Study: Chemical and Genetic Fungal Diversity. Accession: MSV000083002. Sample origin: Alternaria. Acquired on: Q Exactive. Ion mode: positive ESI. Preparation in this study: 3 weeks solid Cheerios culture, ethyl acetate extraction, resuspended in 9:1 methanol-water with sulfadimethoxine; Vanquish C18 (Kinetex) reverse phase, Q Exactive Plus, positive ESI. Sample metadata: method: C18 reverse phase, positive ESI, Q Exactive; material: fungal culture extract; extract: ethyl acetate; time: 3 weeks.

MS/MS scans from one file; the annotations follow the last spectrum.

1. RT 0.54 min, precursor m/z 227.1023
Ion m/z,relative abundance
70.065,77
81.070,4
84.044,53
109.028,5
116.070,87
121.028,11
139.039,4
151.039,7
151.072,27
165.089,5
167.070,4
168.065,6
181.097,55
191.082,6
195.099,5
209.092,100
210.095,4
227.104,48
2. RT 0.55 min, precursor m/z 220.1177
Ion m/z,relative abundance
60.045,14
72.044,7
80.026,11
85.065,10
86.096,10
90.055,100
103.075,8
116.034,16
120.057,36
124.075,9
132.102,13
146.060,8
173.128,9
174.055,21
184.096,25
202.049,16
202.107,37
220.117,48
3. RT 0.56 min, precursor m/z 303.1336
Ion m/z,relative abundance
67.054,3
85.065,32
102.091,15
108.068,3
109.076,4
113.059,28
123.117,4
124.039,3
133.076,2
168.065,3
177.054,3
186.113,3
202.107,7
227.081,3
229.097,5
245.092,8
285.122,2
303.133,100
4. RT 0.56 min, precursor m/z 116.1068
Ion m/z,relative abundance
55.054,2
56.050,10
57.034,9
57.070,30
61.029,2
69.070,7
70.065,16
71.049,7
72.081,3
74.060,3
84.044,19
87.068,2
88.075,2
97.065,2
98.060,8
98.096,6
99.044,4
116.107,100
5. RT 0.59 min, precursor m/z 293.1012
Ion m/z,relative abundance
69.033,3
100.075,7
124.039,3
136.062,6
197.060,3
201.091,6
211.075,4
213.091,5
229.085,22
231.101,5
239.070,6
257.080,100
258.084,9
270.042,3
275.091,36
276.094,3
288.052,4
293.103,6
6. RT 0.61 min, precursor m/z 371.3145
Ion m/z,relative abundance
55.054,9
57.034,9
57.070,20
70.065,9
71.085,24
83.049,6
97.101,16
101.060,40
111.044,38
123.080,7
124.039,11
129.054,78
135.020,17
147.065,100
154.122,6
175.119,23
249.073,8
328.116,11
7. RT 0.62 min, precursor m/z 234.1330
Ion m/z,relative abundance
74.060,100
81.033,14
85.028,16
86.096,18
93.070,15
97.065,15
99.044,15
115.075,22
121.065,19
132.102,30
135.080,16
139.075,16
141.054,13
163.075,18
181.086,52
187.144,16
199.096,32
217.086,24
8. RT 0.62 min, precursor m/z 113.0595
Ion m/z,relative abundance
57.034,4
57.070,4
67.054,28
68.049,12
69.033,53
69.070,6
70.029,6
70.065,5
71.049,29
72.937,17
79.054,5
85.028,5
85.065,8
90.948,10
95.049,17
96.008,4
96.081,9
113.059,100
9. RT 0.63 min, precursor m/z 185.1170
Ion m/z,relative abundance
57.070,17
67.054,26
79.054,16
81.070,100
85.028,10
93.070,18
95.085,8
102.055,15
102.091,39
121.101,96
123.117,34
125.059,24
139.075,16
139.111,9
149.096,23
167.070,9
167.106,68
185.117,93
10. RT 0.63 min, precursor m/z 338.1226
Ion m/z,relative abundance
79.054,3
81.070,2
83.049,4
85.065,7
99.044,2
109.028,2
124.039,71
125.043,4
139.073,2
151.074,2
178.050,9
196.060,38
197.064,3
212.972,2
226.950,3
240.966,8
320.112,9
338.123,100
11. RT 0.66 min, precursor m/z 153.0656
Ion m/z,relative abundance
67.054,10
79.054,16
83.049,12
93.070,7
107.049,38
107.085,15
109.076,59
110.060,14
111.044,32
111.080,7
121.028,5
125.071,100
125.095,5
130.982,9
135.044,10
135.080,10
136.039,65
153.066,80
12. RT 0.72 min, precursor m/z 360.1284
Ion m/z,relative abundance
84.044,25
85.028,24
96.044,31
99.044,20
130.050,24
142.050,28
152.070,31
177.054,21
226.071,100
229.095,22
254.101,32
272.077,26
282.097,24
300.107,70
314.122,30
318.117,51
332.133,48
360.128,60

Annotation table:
1 (227.1023): Ion C10H15N2O4+, likely [M+H]+ of C10H14N2O4; structure open.
Annotated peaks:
- 70.065 C4H8N+
- 81.070 C6H9+
- 84.044 C4H6NO+
- 109.028 C6H5O2+
- 116.070 C5H10NO2+
- 121.028 C7H5O2+
- 139.039 C7H7O3+
- 151.039 C8H7O3+
- 168.065 C8H10NO3+
- 181.097 C9H13N2O2+
- 191.082 C10H11N2O2+
- 209.092 C10H13N2O3+
- 227.104 precursor
Candidates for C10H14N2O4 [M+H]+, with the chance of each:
- PyroGlu-Pro, O=C1CCC(C(=O)N2CCCC2C(=O)O)N1: 10%
- Cyclo(Pro-Glu), O=C(O)CCC1NC(=O)C2CCCN2C1=O: 4%
- none of these: 86%
2 (220.1177): Formula C9H17NO5, ion [M+H]+. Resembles pantothenic acid (CC(C)(CO)C(O)C(=O)NCCC(=O)O) but not peak for peak; possibly an isomer.
Annotated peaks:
- 72.044 C3H6NO+
- 85.065 C5H9O+
- 86.096 C5H12N+
- 90.055 C3H8NO2+
- 103.075 C5H11O2+
- 116.034 C4H6NO3+
- 124.075 C7H10NO+
- 184.096 C9H14NO3+
- 202.107 C9H16NO4+
- 220.117 precursor
3 (303.1336): Ion formula probably C16H19N2O4+.
Annotated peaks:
- 67.054 C5H7+
- 85.065 C5H9O+
- 102.091 C5H12NO+
- 109.076 C6H9N2+
- 113.059 C6H9O2+
- 123.117 C9H15+
- 124.039 C6H6NO2+
- 133.076 C8H9N2+
- 168.065 C8H10NO3+
- 177.054 C10H9O3+
- 227.081 C13H11N2O2+
- 229.097 C13H13N2O2+
- 245.092 C13H13N2O3+
- 285.122 C16H17N2O3+
- 303.133 precursor
4 (116.1068): The ion is C6H14NO+.
Annotated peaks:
- 55.054 C4H7+
- 56.050 C3H6N+
- 57.034 C3H5O+
- 57.070 C4H9+
- 69.070 C5H9+
- 70.065 C4H8N+
- 71.049 C4H7O+
- 72.081 C4H10N+
- 74.060 C3H8NO+
- 88.075 C4H10NO+
- 98.096 C6H12N+
- 116.107 precursor
5 (293.1012): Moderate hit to Altenuene, COc1cc(O)c2c(c1)C1=CC(O)C(O)CC1(C)OC2=O; C15H16O6 as [M+H]+. The formula is firmer than the structure.
Annotated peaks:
- 69.033 C4H5O+
- 213.091 C14H13O2+
- 229.085 C14H13O3+
- 231.101 C14H15O3+
- 239.070 C15H11O3+
- 257.080 C15H13O4+
- 275.091 C15H15O5+
- 293.103 precursor
6 (371.3145): Formula C22H42O4, ion [M+H]+. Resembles Di(2-ethylhexyl) adipate (CCCCC(CC)COC(=O)CCCCC(=O)OCC(CC)CCCC) but not peak for peak; possibly an isomer.
Annotated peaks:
- 55.054 C4H7+
- 57.070 C4H9+
- 71.085 C5H11+
- 101.060 C5H9O2+
- 111.044 C6H7O2+
- 129.054 C6H9O3+
- 147.065 C6H11O4+
7 (234.1330): The ion is C10H20NO5+.
Annotated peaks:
- 81.033 C5H5O+
- 85.028 C4H5O2+
- 93.070 C7H9+
- 97.065 C6H9O+
- 99.044 C5H7O2+
- 115.075 C6H11O2+
- 121.065 C8H9O+
- 135.080 C9H11O+
- 139.075 C8H11O2+
- 141.054 C7H9O3+
- 163.075 C10H11O2+
- 181.086 C10H13O3+
- 199.096 C10H15O4+
8 (113.0595): The ion is C6H9O2+.
Annotated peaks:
- 57.034 C3H5O+
- 57.070 C4H9+
- 67.054 C5H7+
- 69.033 C4H5O+
- 69.070 C5H9+
- 71.049 C4H7O+
- 85.028 C4H5O2+
- 85.065 C5H9O+
- 95.049 C6H7O+
- 113.059 precursor
Candidates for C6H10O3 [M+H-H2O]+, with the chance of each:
- (Hydroxyethyl)methacrylate, C=C(C)C(=O)OCCO: 14%
- none of these: 86%
9 (185.1170): Ion C10H17O3+, likely [M+H]+ of C10H16O3; structure open.
Annotated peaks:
- 57.070 C4H9+
- 67.054 C5H7+
- 79.054 C6H7+
- 81.070 C6H9+
- 85.028 C4H5O2+
- 93.070 C7H9+
- 95.085 C7H11+
- 123.117 C9H15+
- 125.059 C7H9O2+
- 139.075 C8H11O2+
- 139.111 C9H15O+
- 149.096 C10H13O+
- 167.106 C10H15O2+
- 185.117 precursor
10 (338.1226): Ion formula probably C16H20NO7+.
Annotated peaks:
- 79.054 C6H7+
- 83.049 C5H7O+
- 85.065 C5H9O+
- 124.039 C6H6NO2+
- 178.050 C9H8NO3+
- 196.060 C9H10NO4+
- 320.112 C16H18NO6+
- 338.123 precursor
11 (153.0656): Ion C7H9N2O2+, likely [M+H]+ of C7H8N2O2; structure open.
Annotated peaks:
- 67.054 C5H7+
- 79.054 C6H7+
- 83.049 C5H7O+
- 109.076 C6H9N2+
- 110.060 C6H8NO+
- 111.044 C6H7O2+
- 125.071 C6H9N2O+
- 136.039 C7H6NO2+
- 153.066 precursor
12 (360.1284): Ion C15H22NO9+, likely [M+H]+ of C15H21NO9; structure open.
Annotated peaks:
- 84.044 C4H6NO+
- 85.028 C4H5O2+
- 96.044 C5H6NO+
- 99.044 C5H7O2+
- 130.050 C5H8NO3+
- 142.050 C6H8NO3+
- 152.070 C8H10NO2+
- 177.054 C10H9O3+
- 226.071 C10H12NO5+
- 229.095 C10H15NO5+•
- 254.101 C12H16NO5+
- 272.077 C11H14NO7+
- 282.097 C13H16NO6+
- 300.107 C13H18NO7+
- 314.122 C14H20NO7+
- 318.117 C13H20NO8+
- 332.133 C14H22NO8+
- 360.128 precursor
